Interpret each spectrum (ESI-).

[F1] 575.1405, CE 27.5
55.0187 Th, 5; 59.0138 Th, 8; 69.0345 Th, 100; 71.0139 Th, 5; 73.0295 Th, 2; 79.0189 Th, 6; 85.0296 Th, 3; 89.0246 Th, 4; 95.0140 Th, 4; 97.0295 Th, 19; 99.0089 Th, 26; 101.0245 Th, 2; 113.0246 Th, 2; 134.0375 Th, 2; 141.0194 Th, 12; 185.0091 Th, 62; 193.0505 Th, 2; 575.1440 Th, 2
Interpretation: C27H27O14-; most likely C27H28O14 as [M-H]-. No structure assigned. (p = 0.86).
Peak formulas, by exact mass: 55.0187 C3H3O-; 59.0138 C2H3O2-; 69.0345 C4H5O-; 71.0139 C3H3O2-; 79.0189 C5H3O-; 95.0140 C5H3O2-; 97.0295 C5H5O2-; 99.0089 C4H3O3-; 141.0194 C6H5O4-; 185.0091 C7H5O6-; 575.1440 C27H27O14- (precursor)

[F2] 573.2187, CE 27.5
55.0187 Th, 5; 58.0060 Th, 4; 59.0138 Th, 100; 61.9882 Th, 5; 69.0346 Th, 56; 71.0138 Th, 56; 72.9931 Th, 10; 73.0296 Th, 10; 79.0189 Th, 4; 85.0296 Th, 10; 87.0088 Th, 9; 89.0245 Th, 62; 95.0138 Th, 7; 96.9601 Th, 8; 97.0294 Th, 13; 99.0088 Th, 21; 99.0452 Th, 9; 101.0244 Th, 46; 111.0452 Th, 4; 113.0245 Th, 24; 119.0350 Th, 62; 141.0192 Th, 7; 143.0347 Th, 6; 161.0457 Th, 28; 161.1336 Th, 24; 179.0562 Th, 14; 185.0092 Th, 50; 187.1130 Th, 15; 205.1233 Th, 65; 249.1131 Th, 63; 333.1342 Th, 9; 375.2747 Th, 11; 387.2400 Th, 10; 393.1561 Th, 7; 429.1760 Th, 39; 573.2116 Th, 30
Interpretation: C26H37O14-; most likely C26H38O14 as [M-H]-. No structure assigned. (p = 0.85).
Peak formulas, by exact mass: 55.0187 C3H3O-; 59.0138 C2H3O2-; 69.0346 C4H5O-; 71.0138 C3H3O2-; 72.9931 C2HO3-; 73.0296 C3H5O2-; 79.0189 C5H3O-; 85.0296 C4H5O2-; 87.0088 C3H3O3-; 89.0245 C3H5O3-; 95.0138 C5H3O2-; 97.0294 C5H5O2-; 99.0088 C4H3O3-; 99.0452 C5H7O2-; 101.0244 C4H5O3-; 111.0452 C6H7O2-; 113.0245 C5H5O3-; 119.0350 C4H7O4-; 141.0192 C6H5O4-; 143.0347 C6H7O4-; 161.0457 C6H9O5-; 161.1336 C12H17-; 179.0562 C6H11O6-; 185.0092 C7H5O6-; 187.1130 C13H15O-; 205.1233 C13H17O2-; 249.1131 C14H17O4-; 333.1342 C18H21O6-; 393.1561 C20H25O8-

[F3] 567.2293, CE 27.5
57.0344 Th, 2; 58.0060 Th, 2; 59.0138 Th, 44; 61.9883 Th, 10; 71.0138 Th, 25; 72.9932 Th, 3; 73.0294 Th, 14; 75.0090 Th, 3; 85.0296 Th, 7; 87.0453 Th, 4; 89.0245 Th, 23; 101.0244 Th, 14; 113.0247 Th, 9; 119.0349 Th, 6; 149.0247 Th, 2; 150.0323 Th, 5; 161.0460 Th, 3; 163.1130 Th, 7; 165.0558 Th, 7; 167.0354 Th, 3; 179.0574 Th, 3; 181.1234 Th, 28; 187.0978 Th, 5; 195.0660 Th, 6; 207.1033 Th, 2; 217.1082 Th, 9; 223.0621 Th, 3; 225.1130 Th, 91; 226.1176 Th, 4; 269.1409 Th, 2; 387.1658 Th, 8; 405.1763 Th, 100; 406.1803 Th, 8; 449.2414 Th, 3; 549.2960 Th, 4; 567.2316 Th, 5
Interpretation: C24H39O15-; most likely C24H40O15 as [M-H]-. No structure assigned. (p = 0.98).
Peak formulas, by exact mass: 59.0138 C2H3O2-; 71.0138 C3H3O2-; 73.0294 C3H5O2-; 85.0296 C4H5O2-; 89.0245 C3H5O3-; 101.0244 C4H5O3-; 113.0247 C5H5O3-; 119.0349 C4H7O4-; 163.1130 C11H15O-; 165.0558 C9H9O3-; 181.1234 C11H17O2-; 187.0978 C9H15O4-; 195.0660 C10H11O4-; 217.1082 C10H17O5-; 225.1130 C12H17O4-; 387.1658 C18H27O9-; 405.1763 C18H29O10-; 567.2316 C24H39O15- (precursor)

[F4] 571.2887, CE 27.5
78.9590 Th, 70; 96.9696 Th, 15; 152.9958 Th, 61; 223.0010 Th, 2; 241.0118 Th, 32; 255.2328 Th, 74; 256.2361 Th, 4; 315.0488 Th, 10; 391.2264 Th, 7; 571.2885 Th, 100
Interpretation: LPI 16:0, C25H49O12P, [M-H]-; lysophosphatidylinositol by its class-specific fragments.
Peak formulas, by exact mass: 78.9590 O3P-; 96.9696 H2O4P-; 152.9958 C3H6O5P-; 241.0118 C6H10O8P-; 255.2328 C16H31O2-; 315.0488 C9H16O10P-; 391.2264 C19H36O6P-; 571.2885 C25H48O12P- (precursor)

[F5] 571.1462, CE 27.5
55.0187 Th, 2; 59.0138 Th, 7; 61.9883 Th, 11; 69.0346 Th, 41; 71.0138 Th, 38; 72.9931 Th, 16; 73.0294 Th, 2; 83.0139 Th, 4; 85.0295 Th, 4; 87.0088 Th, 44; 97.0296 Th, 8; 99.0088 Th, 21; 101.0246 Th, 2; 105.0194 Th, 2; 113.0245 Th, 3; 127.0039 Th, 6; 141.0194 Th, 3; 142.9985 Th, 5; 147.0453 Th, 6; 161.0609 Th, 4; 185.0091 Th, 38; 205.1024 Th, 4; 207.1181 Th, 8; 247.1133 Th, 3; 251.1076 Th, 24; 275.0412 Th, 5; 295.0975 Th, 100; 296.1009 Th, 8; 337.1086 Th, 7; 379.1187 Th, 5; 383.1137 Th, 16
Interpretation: Tentative composition C28H27O13-. (p = 0.59).
Peak formulas, by exact mass: 59.0138 C2H3O2-; 69.0346 C4H5O-; 71.0138 C3H3O2-; 72.9931 C2HO3-; 87.0088 C3H3O3-; 97.0296 C5H5O2-; 99.0088 C4H3O3-; 127.0039 C5H3O4-; 142.9985 C5H3O5-; 147.0453 C9H7O2-; 185.0091 C7H5O6-; 205.1024 C16H13-; 207.1181 C16H15-; 251.1076 C17H15O2-; 275.0412 C10H11O9-; 295.0975 C18H15O4-; 337.1086 C20H17O5-; 379.1187 C22H19O6-; 383.1137 C21H19O7-

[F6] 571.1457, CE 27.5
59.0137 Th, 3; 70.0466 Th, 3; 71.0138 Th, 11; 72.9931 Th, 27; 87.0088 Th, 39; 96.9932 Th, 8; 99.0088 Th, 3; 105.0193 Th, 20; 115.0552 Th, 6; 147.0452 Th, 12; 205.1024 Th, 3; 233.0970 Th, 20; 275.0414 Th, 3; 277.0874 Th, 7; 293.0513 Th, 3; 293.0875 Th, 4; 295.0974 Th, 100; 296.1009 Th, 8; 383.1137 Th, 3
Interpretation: C28H27O13- fits the precursor and fragments; [M-H]- of C28H28O13. Structure not assigned.
Peak formulas, by exact mass: 71.0138 C3H3O2-; 72.9931 C2HO3-; 87.0088 C3H3O3-; 96.9932 C4HO3-; 105.0193 C3H5O4-; 115.0552 C9H7-; 147.0452 C9H7O2-; 233.0970 C17H13O-; 277.0874 C18H13O3-; 295.0974 C18H15O4-

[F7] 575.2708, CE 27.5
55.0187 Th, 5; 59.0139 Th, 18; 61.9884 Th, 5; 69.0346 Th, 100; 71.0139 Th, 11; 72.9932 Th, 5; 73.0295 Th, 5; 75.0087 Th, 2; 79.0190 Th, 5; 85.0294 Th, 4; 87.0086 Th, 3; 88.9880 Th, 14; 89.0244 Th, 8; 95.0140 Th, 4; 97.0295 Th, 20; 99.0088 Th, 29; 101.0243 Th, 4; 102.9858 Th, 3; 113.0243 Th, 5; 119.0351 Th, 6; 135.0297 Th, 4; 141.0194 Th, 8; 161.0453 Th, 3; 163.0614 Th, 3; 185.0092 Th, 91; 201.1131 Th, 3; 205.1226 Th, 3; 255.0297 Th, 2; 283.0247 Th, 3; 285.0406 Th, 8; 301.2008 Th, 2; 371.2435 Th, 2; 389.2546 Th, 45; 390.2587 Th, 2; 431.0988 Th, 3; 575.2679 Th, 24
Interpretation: Tentative composition C27H43O13-. (p = 0.82).
Peak formulas, by exact mass: 55.0187 C3H3O-; 59.0139 C2H3O2-; 69.0346 C4H5O-; 71.0139 C3H3O2-; 72.9932 C2HO3-; 73.0295 C3H5O2-; 79.0190 C5H3O-; 88.9880 C2HO4-; 89.0244 C3H5O3-; 97.0295 C5H5O2-; 99.0088 C4H3O3-; 101.0243 C4H5O3-; 113.0243 C5H5O3-; 119.0351 C4H7O4-; 135.0297 C4H7O5-; 141.0194 C6H5O4-; 185.0092 C7H5O6-; 285.0406 C15H9O6-; 389.2546 C20H37O7-; 575.2679 C27H43O13- (precursor)

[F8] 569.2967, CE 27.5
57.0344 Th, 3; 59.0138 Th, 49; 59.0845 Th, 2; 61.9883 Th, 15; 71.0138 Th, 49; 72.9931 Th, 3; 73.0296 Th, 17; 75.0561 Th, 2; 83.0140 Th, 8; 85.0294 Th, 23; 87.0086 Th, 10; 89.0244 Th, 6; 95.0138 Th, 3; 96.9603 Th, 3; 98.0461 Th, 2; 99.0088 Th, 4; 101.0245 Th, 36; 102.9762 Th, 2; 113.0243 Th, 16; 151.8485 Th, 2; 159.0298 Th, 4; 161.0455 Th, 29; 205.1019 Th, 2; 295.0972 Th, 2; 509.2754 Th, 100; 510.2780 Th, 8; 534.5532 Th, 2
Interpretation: Composition C29H45O11-; not identified further. (p = 1.00).
Peak formulas, by exact mass: 59.0138 C2H3O2-; 71.0138 C3H3O2-; 73.0296 C3H5O2-; 83.0140 C4H3O2-; 85.0294 C4H5O2-; 87.0086 C3H3O3-; 89.0244 C3H5O3-; 99.0088 C4H3O3-; 101.0245 C4H5O3-; 113.0243 C5H5O3-; 159.0298 C6H7O5-; 161.0455 C6H9O5-; 509.2754 C27H41O9-

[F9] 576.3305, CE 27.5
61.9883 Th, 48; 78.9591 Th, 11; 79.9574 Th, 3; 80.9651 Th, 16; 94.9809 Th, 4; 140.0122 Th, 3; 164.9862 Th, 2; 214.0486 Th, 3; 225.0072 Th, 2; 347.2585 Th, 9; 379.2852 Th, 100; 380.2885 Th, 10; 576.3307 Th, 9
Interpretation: Composition C28H51NO9P-; not identified further. Class: Glycerophospholipids. (p = 0.92).
Peak formulas, by exact mass: 78.9591 O3P-; 379.2852 C23H39O4-; 576.3307 C28H51NO9P- (precursor)

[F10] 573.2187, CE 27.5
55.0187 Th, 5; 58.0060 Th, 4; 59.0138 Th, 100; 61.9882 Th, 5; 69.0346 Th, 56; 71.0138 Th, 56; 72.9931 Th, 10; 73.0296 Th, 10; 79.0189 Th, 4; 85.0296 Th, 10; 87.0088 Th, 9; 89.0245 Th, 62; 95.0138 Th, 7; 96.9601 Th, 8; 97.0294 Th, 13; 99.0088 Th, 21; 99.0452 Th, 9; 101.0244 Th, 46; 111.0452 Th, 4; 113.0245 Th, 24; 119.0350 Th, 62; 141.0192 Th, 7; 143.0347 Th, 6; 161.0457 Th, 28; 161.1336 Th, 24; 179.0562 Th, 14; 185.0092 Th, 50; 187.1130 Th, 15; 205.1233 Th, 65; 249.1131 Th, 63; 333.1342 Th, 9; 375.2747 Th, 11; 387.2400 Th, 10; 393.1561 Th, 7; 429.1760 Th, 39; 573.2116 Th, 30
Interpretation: C26H37O14-; most likely C26H38O14 as [M-H]-. No structure assigned. (p = 0.85).
Peak formulas, by exact mass: 55.0187 C3H3O-; 59.0138 C2H3O2-; 69.0346 C4H5O-; 71.0138 C3H3O2-; 72.9931 C2HO3-; 73.0296 C3H5O2-; 79.0189 C5H3O-; 85.0296 C4H5O2-; 87.0088 C3H3O3-; 89.0245 C3H5O3-; 95.0138 C5H3O2-; 97.0294 C5H5O2-; 99.0088 C4H3O3-; 99.0452 C5H7O2-; 101.0244 C4H5O3-; 111.0452 C6H7O2-; 113.0245 C5H5O3-; 119.0350 C4H7O4-; 141.0192 C6H5O4-; 143.0347 C6H7O4-; 161.0457 C6H9O5-; 161.1336 C12H17-; 179.0562 C6H11O6-; 185.0092 C7H5O6-; 187.1130 C13H15O-; 205.1233 C13H17O2-; 249.1131 C14H17O4-; 333.1342 C18H21O6-; 393.1561 C20H25O8-

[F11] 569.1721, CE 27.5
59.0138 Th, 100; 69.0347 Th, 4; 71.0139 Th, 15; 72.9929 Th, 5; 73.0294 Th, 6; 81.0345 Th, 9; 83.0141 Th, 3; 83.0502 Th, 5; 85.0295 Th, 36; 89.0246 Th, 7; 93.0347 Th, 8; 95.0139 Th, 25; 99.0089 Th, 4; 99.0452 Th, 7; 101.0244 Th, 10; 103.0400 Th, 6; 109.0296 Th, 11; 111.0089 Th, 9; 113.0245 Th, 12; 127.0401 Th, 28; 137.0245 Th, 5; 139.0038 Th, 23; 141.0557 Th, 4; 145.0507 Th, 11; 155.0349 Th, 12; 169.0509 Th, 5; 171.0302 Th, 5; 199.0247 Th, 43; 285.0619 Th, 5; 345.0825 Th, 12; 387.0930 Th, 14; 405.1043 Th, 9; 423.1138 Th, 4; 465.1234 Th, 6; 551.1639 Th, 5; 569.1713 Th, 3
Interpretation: C22H33O17-; most likely C22H34O17 as [M-H]-. No structure assigned. (p = 0.98).
Peak formulas, by exact mass: 59.0138 C2H3O2-; 69.0347 C4H5O-; 71.0139 C3H3O2-; 72.9929 C2HO3-; 73.0294 C3H5O2-; 81.0345 C5H5O-; 83.0502 C5H7O-; 85.0295 C4H5O2-; 89.0246 C3H5O3-; 93.0347 C6H5O-; 95.0139 C5H3O2-; 99.0452 C5H7O2-; 101.0244 C4H5O3-; 103.0400 C4H7O3-; 109.0296 C6H5O2-; 111.0089 C5H3O3-; 113.0245 C5H5O3-; 127.0401 C6H7O3-; 137.0245 C7H5O3-; 145.0507 C6H9O4-; 155.0349 C7H7O4-; 169.0509 C8H9O4-; 171.0302 C7H7O5-; 199.0247 C8H7O6-; 285.0619 C12H13O8-; 345.0825 C14H17O10-; 387.0930 C16H19O11-; 405.1043 C16H21O12-; 551.1639 C22H31O16-; 569.1713 C22H33O17- (precursor)

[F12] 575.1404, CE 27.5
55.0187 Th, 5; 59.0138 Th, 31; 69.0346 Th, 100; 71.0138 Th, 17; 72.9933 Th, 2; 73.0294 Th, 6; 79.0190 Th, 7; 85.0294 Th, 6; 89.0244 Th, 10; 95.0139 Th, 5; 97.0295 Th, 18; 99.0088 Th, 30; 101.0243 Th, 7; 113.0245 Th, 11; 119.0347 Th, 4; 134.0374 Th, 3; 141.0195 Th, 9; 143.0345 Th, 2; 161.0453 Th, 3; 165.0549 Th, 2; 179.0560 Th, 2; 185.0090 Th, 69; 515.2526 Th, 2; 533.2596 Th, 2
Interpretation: C27H27O14-; most likely C27H28O14 as [M-H]-. No structure assigned. (p = 0.85).
Peak formulas, by exact mass: 55.0187 C3H3O-; 59.0138 C2H3O2-; 69.0346 C4H5O-; 71.0138 C3H3O2-; 73.0294 C3H5O2-; 79.0190 C5H3O-; 85.0294 C4H5O2-; 89.0244 C3H5O3-; 95.0139 C5H3O2-; 97.0295 C5H5O2-; 99.0088 C4H3O3-; 101.0243 C4H5O3-; 113.0245 C5H5O3-; 141.0195 C6H5O4-; 185.0090 C7H5O6-

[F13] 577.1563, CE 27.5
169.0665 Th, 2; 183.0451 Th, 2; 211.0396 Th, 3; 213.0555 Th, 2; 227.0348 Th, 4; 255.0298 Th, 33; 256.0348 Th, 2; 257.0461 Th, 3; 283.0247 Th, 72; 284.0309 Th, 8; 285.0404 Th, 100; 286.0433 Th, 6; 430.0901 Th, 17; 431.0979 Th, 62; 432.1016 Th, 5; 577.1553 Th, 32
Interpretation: C27H30O14, seen as [M-H]-. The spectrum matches Kaempferitrin, CC1OC(Oc2cc(O)c3c(=O)c(OC4OC(C)C(O)C(O)C4O)c(-c4ccc(O)cc4)oc3c2)C(O)C(O)C1O (MSI level 2). Regioisomers cannot be ruled out by MS2.
Peak formulas, by exact mass: 169.0665 C12H9O-; 183.0451 C12H7O2-; 213.0555 C13H9O3-; 227.0348 C13H7O4-; 257.0461 C14H9O5-; 285.0404 C15H9O6-; 577.1553 C27H29O14- (precursor)

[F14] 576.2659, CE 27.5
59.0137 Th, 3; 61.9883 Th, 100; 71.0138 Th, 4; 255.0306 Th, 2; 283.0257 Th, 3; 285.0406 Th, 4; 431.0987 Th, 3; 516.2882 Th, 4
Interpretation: The ion is best explained as C26H42NO13-.
Peak formulas, by exact mass: 285.0406 C15H9O6-

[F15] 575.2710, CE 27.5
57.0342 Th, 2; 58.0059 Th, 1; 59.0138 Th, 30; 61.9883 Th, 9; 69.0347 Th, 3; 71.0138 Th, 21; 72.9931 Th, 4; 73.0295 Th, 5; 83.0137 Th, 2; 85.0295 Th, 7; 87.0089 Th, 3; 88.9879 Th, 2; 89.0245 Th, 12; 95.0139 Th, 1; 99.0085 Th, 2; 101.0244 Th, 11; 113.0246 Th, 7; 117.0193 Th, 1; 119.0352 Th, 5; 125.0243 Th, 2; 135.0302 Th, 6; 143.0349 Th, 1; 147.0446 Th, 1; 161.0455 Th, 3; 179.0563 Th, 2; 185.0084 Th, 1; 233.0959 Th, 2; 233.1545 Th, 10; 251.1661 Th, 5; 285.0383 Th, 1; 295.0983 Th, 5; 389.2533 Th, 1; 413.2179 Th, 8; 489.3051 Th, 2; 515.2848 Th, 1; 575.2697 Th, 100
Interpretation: Composition C27H43O13-; not identified further. (p = 1.00).
Peak formulas, by exact mass: 57.0342 C3H5O-; 59.0138 C2H3O2-; 69.0347 C4H5O-; 71.0138 C3H3O2-; 72.9931 C2HO3-; 73.0295 C3H5O2-; 83.0137 C4H3O2-; 85.0295 C4H5O2-; 87.0089 C3H3O3-; 88.9879 C2HO4-; 89.0245 C3H5O3-; 95.0139 C5H3O2-; 99.0085 C4H3O3-; 101.0244 C4H5O3-; 113.0246 C5H5O3-; 119.0352 C4H7O4-; 125.0243 C6H5O3-; 135.0302 C4H7O5-; 147.0446 C9H7O2-; 161.0455 C6H9O5-; 179.0563 C6H11O6-; 233.1545 C15H21O2-; 251.1661 C15H23O3-; 295.0983 C18H15O4-; 413.2179 C21H33O8-; 575.2697 C27H43O13- (precursor)

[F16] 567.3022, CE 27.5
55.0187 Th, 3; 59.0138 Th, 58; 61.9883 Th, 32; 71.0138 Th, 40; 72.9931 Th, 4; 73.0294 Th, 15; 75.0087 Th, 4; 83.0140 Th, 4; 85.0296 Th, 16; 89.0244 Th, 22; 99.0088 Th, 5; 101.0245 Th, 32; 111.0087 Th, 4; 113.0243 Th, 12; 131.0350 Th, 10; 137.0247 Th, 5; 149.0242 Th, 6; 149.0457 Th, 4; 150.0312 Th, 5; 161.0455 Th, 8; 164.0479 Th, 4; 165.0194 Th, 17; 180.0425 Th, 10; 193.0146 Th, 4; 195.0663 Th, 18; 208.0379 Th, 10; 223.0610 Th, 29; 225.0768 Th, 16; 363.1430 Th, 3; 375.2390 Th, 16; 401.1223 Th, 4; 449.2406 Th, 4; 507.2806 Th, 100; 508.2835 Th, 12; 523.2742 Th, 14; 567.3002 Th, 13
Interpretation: Composition C26H47O13-; not identified further. (p = 1.00).
Peak formulas, by exact mass: 59.0138 C2H3O2-; 71.0138 C3H3O2-; 72.9931 C2HO3-; 73.0294 C3H5O2-; 83.0140 C4H3O2-; 85.0296 C4H5O2-; 89.0244 C3H5O3-; 99.0088 C4H3O3-; 101.0245 C4H5O3-; 113.0243 C5H5O3-; 131.0350 C5H7O4-; 137.0247 C7H5O3-; 149.0242 C8H5O3-; 161.0455 C6H9O5-; 165.0194 C8H5O4-; 195.0663 C10H11O4-; 208.0379 C10H8O5-•; 223.0610 C11H11O5-; 225.0768 C11H13O5-; 375.2390 C19H35O7-; 507.2806 C24H43O11-; 567.3002 C26H47O13- (precursor)

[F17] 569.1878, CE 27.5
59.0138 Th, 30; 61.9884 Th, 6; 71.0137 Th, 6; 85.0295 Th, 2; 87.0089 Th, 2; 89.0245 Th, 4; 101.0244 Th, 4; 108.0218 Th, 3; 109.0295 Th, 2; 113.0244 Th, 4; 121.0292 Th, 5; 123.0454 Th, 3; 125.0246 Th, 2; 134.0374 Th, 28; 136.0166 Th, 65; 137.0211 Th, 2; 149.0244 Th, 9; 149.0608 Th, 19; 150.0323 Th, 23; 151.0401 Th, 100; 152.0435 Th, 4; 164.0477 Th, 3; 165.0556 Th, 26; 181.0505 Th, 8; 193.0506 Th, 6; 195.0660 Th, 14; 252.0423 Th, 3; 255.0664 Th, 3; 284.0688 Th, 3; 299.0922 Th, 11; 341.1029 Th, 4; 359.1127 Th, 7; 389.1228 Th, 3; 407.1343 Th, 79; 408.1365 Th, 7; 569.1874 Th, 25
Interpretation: C26H33O14-; most likely C26H34O14 as [M-H]-. No structure assigned. (p = 0.98).
Peak formulas, by exact mass: 59.0138 C2H3O2-; 71.0137 C3H3O2-; 89.0245 C3H5O3-; 101.0244 C4H5O3-; 121.0292 C7H5O2-; 134.0374 C8H6O2-•; 136.0166 C7H4O3-•; 149.0244 C8H5O3-; 149.0608 C9H9O2-; 150.0323 C8H6O3-•; 151.0401 C8H7O3-; 165.0556 C9H9O3-; 181.0505 C9H9O4-; 193.0506 C10H9O4-; 195.0660 C10H11O4-; 341.1029 C19H17O6-; 569.1874 C26H33O14- (precursor)

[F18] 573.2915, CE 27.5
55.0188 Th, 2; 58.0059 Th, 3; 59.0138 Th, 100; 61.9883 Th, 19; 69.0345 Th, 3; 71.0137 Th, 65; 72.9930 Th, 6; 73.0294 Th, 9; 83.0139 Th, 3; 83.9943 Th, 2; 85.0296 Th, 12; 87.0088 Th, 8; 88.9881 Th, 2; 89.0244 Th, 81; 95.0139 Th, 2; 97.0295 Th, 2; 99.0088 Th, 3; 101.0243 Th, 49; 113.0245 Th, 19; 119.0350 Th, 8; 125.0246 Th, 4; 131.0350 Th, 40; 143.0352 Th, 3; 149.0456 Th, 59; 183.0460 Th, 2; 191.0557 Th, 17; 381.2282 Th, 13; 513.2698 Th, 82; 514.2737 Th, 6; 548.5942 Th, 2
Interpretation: Composition C28H45O12-; not identified further. (p = 0.98).
Peak formulas, by exact mass: 59.0138 C2H3O2-; 71.0137 C3H3O2-; 72.9930 C2HO3-; 73.0294 C3H5O2-; 85.0296 C4H5O2-; 87.0088 C3H3O3-; 89.0244 C3H5O3-; 101.0243 C4H5O3-; 113.0245 C5H5O3-; 119.0350 C4H7O4-; 125.0246 C6H5O3-; 131.0350 C5H7O4-; 149.0456 C5H9O5-; 191.0557 C7H11O6-; 381.2282 C21H33O6-

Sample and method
Organism listed for the study: Euonymus alatus
Instrument: Q Exactive
Project: Reference metabolome of Euonymus alatus, several tissues, redundant spectra removed
